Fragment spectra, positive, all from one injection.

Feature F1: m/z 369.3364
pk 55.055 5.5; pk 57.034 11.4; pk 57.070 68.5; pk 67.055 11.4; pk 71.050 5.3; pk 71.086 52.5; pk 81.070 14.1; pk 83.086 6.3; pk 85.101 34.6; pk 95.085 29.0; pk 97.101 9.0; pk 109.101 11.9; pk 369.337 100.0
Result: Composition C23H45O3+; not identified further. Confidence 1.00. tR 7.3 min.
Assigned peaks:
- m/z 55.055 C4H7+
- m/z 57.034 C3H5O+
- m/z 57.070 C4H9+
- m/z 67.055 C5H7+
- m/z 71.050 C4H7O+
- m/z 71.086 C5H11+
- m/z 81.070 C6H9+
- m/z 83.086 C6H11+
- m/z 85.101 C6H13+
- m/z 95.085 C7H11+
- m/z 97.101 C7H13+
- m/z 109.101 C8H13+
- m/z 369.337 C23H45O3+ precursor

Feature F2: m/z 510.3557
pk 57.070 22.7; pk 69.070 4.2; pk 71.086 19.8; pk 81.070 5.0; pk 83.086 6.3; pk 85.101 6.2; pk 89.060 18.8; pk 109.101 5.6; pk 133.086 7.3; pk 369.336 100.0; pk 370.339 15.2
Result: [M+H]+ of LPE 20:0, C25H52NO7P (rule-based lipid annotation). tR 7.3 min.
Assigned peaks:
- m/z 57.070 C4H9+
- m/z 69.070 C5H9+
- m/z 71.086 C5H11+
- m/z 81.070 C6H9+
- m/z 83.086 C6H11+
- m/z 85.101 C6H13+
- m/z 109.101 C8H13+
- m/z 369.336 C23H45O3+

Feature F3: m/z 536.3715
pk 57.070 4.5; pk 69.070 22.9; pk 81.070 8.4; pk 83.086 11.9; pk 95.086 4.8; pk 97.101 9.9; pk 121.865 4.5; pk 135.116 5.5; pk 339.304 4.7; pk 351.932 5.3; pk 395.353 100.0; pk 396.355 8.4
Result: Lipid: LPE 22:1 (C27H54NO7P, [M+H]+). tR 7.5 min.
Assigned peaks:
- m/z 57.070 C4H9+
- m/z 69.070 C5H9+
- m/z 81.070 C6H9+
- m/z 83.086 C6H11+
- m/z 95.086 C7H11+
- m/z 97.101 C7H13+
- m/z 135.116 C10H15+
- m/z 339.304 C25H39+
- m/z 395.353 C25H47O3+

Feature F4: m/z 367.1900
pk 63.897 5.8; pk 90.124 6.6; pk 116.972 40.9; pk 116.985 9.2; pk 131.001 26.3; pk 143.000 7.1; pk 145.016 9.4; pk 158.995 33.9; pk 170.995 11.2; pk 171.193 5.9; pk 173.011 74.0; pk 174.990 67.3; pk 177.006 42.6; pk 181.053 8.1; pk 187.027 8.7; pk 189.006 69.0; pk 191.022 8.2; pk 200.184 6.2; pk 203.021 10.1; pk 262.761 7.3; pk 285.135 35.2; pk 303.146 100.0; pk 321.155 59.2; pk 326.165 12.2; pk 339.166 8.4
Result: No annotation. tR 7.5 min.

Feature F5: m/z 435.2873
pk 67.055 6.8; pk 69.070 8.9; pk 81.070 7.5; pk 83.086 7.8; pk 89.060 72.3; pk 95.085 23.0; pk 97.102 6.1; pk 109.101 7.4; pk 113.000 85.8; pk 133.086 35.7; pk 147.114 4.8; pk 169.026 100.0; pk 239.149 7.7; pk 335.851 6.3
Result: Ion C22H44O6P+, likely [M+H]+ of C22H43O6P; structure open. Confidence 0.93. tR 7.8 min.
Assigned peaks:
- m/z 67.055 C5H7+
- m/z 69.070 C5H9+
- m/z 81.070 C6H9+
- m/z 83.086 C6H11+
- m/z 95.085 C7H11+
- m/z 97.102 C7H13+
- m/z 109.101 C8H13+
- m/z 113.000 CH6O4P+
- m/z 169.026 C4H10O5P+
Candidates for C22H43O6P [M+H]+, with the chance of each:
- CCCCCCCCC=CCCCCCCC=COCC(O)COP(=O)(O)OC (in silico), p=0.15
- other, p=0.85

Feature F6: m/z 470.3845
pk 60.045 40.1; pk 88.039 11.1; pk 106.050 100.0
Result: The ion is best explained as C27H52NO5+. tR 7.9 min.
Assigned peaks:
- m/z 60.045 C2H6NO+
- m/z 88.039 C3H6NO2+
- m/z 106.050 C3H8NO3+

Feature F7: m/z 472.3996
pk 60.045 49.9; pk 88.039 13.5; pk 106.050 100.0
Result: Composition C27H54NO5+; not identified further. Confidence 0.99. tR 8.4 min.
Assigned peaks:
- m/z 60.045 C2H6NO+
- m/z 88.039 C3H6NO2+
- m/z 106.050 C3H8NO3+

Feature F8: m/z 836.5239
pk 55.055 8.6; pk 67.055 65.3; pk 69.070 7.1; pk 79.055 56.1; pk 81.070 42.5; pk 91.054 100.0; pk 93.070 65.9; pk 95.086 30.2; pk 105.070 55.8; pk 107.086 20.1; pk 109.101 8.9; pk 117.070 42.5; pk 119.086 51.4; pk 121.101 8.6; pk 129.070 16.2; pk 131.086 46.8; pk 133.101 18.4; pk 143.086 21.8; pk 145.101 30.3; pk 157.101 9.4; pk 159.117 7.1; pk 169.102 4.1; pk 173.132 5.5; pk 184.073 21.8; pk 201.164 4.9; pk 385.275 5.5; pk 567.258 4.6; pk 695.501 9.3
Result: Composition C49H75NO8P+; not identified further. Confidence 0.95. tR 9.2 min.
Assigned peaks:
- m/z 55.055 C4H7+
- m/z 67.055 C5H7+
- m/z 69.070 C5H9+
- m/z 79.055 C6H7+
- m/z 81.070 C6H9+
- m/z 91.054 C7H7+
- m/z 93.070 C7H9+
- m/z 95.086 C7H11+
- m/z 105.070 C8H9+
- m/z 107.086 C8H11+
- m/z 109.101 C8H13+
- m/z 117.070 C9H9+
- m/z 119.086 C9H11+
- m/z 121.101 C9H13+
- m/z 129.070 C10H9+
- m/z 131.086 C10H11+
- m/z 133.101 C10H13+
- m/z 143.086 C11H11+
- m/z 145.101 C11H13+
- m/z 157.101 C12H13+
- m/z 159.117 C12H15+
- m/z 169.102 C13H13+
- m/z 173.132 C13H17+
- m/z 184.073 C5H15NO4P+
- m/z 201.164 C15H21+
- m/z 385.275 C25H37O3+

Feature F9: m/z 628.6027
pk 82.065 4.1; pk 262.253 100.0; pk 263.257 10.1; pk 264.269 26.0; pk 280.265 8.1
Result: Composition C42H78NO2+; not identified further. Confidence 1.00. tR 9.6 min.
Assigned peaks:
- m/z 82.065 C5H8N+
- m/z 262.253 C18H32N+
- m/z 264.269 C18H34N+
- m/z 280.265 C18H34NO+

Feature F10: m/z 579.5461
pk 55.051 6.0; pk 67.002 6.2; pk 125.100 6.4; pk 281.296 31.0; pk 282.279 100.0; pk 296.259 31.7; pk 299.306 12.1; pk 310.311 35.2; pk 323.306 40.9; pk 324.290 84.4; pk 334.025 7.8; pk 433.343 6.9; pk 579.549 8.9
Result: Ion C36H71N2O3+, likely [M+H]+ of C36H70N2O3; structure open. Confidence 0.95. tR 9.7 min.
Assigned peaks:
- m/z 281.296 C18H37N2+
- m/z 282.279 C18H36NO+
- m/z 296.259 C18H34NO2+
- m/z 299.306 C18H39N2O+
- m/z 310.311 C20H40NO+
- m/z 323.306 C20H39N2O+
- m/z 324.290 C20H38NO2+
- m/z 579.549 C36H71N2O3+ precursor
Candidates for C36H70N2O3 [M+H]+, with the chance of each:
- CCCCCCCCCCCCCCCC(=O)NCCN(C(C)=O)C(=O)CCCCCCCCCCCCCCC (in silico), p=0.22
- other, p=0.78

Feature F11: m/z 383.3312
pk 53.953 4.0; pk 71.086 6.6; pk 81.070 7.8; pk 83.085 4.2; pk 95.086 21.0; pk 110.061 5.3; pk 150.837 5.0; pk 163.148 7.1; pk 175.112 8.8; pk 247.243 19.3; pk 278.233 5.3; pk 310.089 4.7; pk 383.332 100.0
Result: Composition C27H43O+; not identified further. Confidence 0.94. tR 9.7 min.
Assigned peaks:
- m/z 71.086 C5H11+
- m/z 81.070 C6H9+
- m/z 83.085 C6H11+
- m/z 95.086 C7H11+
- m/z 163.148 C12H19+
- m/z 175.112 C12H15O+
- m/z 247.243 C18H31+
- m/z 383.332 C27H43O+ precursor
Candidates, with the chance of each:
- 3,5-cholestadien-7-one, CC(C)CCCC(C)C1CCC2C3C(=O)C=C4C=CCCC4(C)C3CCC12C as [M+H]+, p=0.18
- Cholest-4,6-Dien-3-One, CC(C)CCCC(C)C1CCC2C3C=CC4=CC(=O)CCC4(C)C3CCC12C as [M+H]+, p=0.11
- 7-Oxocholesterol, CC(C)CCCC(C)C1CCC2C3C(=O)C=C4CC(O)CCC4(C)C3CCC12C as [M+H-H2O]+, p=0.06
- CC(C)CCCC(C)C1CCC2C3=C(CCC21C)C1(C)CCC(=O)C=C1CC3 as [M+H]+, p=0.03
- other, p=0.62

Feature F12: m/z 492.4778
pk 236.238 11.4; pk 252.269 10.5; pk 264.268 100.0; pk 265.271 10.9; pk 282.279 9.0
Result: Head-group and chain ions give ceramide: Cer 18:1;O2/14:0, C32H63NO3, [M+H-H2O]+. tR 9.9 min.
Assigned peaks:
- m/z 236.238 C16H30N+
- m/z 252.269 C17H34N+
- m/z 264.268 C18H34N+
- m/z 282.279 C18H36NO+

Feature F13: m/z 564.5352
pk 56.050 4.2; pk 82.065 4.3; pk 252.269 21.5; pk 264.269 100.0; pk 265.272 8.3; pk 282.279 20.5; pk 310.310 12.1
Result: Lipid: Cer 18:1;O2/18:1 (C36H69NO3, [M+H]+). Double-bond positions are not determined. tR 9.9 min.
Assigned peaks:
- m/z 56.050 C3H6N+
- m/z 82.065 C5H8N+
- m/z 252.269 C17H34N+
- m/z 264.269 C18H34N+
- m/z 282.279 C18H36NO+
- m/z 310.310 C20H40NO+

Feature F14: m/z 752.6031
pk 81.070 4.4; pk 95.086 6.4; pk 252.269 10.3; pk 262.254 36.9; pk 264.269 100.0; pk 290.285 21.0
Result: [M+H]+ of HexCer 38:3;O2, C44H81NO8 (rule-based lipid annotation). tR 9.9 min.
Assigned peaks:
- m/z 81.070 C6H9+
- m/z 95.086 C7H11+
- m/z 252.269 C17H34N+
- m/z 262.254 C18H32N+
- m/z 264.269 C18H34N+
- m/z 290.285 C20H36N+

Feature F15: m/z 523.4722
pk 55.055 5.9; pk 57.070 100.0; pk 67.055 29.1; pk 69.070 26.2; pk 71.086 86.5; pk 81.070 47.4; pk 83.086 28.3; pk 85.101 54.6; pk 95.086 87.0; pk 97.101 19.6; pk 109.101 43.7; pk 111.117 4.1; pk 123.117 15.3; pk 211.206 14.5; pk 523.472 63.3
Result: Ion C33H63O4+, likely [M+H-H2O]+ of C33H64O5; structure open. Likely class: Glycerolipids. Confidence 0.94. tR 10.0 min.
Assigned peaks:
- m/z 55.055 C4H7+
- m/z 57.070 C4H9+
- m/z 67.055 C5H7+
- m/z 69.070 C5H9+
- m/z 71.086 C5H11+
- m/z 81.070 C6H9+
- m/z 83.086 C6H11+
- m/z 85.101 C6H13+
- m/z 95.086 C7H11+
- m/z 97.101 C7H13+
- m/z 109.101 C8H13+
- m/z 111.117 C8H15+
- m/z 123.117 C9H15+
- m/z 211.206 C14H27O+
- m/z 523.472 C33H63O4+ precursor

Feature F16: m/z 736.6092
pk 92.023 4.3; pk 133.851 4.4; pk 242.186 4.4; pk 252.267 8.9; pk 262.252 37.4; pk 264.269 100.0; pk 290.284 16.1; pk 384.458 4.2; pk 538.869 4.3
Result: Composition C44H82NO7+; not identified further. Confidence 0.95. tR 10.1 min.
Assigned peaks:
- m/z 262.252 C18H32N+
- m/z 264.269 C18H34N+
- m/z 290.284 C20H36N+

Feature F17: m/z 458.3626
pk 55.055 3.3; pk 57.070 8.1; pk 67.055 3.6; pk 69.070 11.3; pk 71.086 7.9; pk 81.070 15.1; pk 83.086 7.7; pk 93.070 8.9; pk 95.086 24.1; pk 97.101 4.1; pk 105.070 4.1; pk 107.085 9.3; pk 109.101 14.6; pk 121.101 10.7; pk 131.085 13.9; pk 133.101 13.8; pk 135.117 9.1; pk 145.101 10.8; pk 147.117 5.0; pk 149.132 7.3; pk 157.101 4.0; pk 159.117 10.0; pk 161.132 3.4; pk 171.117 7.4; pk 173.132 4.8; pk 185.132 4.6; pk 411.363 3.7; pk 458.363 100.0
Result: Composition C29H48NO3+; not identified further. Confidence 0.96. tR 10.1 min.
Assigned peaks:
- m/z 55.055 C4H7+
- m/z 57.070 C4H9+
- m/z 67.055 C5H7+
- m/z 69.070 C5H9+
- m/z 71.086 C5H11+
- m/z 81.070 C6H9+
- m/z 83.086 C6H11+
- m/z 93.070 C7H9+
- m/z 95.086 C7H11+
- m/z 97.101 C7H13+
- m/z 105.070 C8H9+
- m/z 107.085 C8H11+
- m/z 109.101 C8H13+
- m/z 121.101 C9H13+
- m/z 131.085 C10H11+
- m/z 133.101 C10H13+
- m/z 135.117 C10H15+
- m/z 145.101 C11H13+
- m/z 147.117 C11H15+
- m/z 149.132 C11H17+
- m/z 157.101 C12H13+
- m/z 159.117 C12H15+
- m/z 161.132 C12H17+
- m/z 171.117 C13H15+
- m/z 173.132 C13H17+
- m/z 185.132 C14H17+
- m/z 458.363 C29H48NO3+ precursor

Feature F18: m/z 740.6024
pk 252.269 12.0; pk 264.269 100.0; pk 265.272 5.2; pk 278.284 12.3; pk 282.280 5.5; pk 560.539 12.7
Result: Fragments are those of a hexosylceramide. Mass fits HexCer 18:1;O2/19:1, C43H81NO8, as [M+H]+. tR 10.1 min.
Assigned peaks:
- m/z 252.269 C17H34N+
- m/z 264.269 C18H34N+
- m/z 278.284 C19H36N+
- m/z 282.280 C18H36NO+
- m/z 560.539 C37H70NO2+

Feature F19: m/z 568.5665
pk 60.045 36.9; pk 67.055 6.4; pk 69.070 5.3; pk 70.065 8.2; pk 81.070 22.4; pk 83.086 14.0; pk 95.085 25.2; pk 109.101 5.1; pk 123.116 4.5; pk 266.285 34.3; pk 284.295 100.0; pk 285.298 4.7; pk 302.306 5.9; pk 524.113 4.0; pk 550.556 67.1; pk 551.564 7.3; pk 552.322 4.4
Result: [M+H]+ of C36H73NO3. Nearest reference: Cer 36:0;O2; the fit is partial. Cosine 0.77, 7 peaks. tR 10.2 min.
Assigned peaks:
- m/z 95.085 C7H11+
- m/z 109.101 C8H13+
- m/z 123.116 C9H15+
- m/z 266.285 C18H36N+
- m/z 284.295 C18H38NO+
- m/z 302.306 C18H40NO2+
- m/z 550.556 C36H72NO2+ (loss of H2O)

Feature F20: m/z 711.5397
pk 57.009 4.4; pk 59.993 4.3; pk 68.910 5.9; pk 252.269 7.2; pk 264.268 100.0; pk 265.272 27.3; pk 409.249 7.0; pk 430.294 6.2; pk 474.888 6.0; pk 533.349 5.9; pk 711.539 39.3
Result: Unknown. tR 10.3 min.

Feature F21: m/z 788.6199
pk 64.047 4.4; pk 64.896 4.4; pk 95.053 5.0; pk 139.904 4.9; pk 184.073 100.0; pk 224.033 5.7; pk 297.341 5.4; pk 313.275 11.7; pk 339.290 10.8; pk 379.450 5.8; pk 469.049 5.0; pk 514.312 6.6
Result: Fragments are those of a phosphatidylcholine. Mass fits PC 36:1, C44H86NO8P, as [M+H]+. tR 10.4 min.
Assigned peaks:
- m/z 184.073 C5H15NO4P+
- m/z 224.033 C6H11NO6P+
- m/z 313.275 C19H37O3+
- m/z 339.290 C21H39O3+

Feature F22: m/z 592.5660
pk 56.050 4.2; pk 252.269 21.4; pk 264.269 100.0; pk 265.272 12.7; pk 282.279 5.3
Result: ceramide; Cer 18:1;O2/20:1; C38H73NO3; [M+H]+. tR 10.4 min.
Assigned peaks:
- m/z 56.050 C3H6N+
- m/z 252.269 C17H34N+
- m/z 264.269 C18H34N+
- m/z 282.279 C18H36NO+

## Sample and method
Organism or sample type: Mus musculus
Instrument: Q Exactive
Preparation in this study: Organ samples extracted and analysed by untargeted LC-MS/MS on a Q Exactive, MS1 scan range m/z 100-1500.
Run details: sex: female
Project: ABX 3D Mouse Plates 22-28
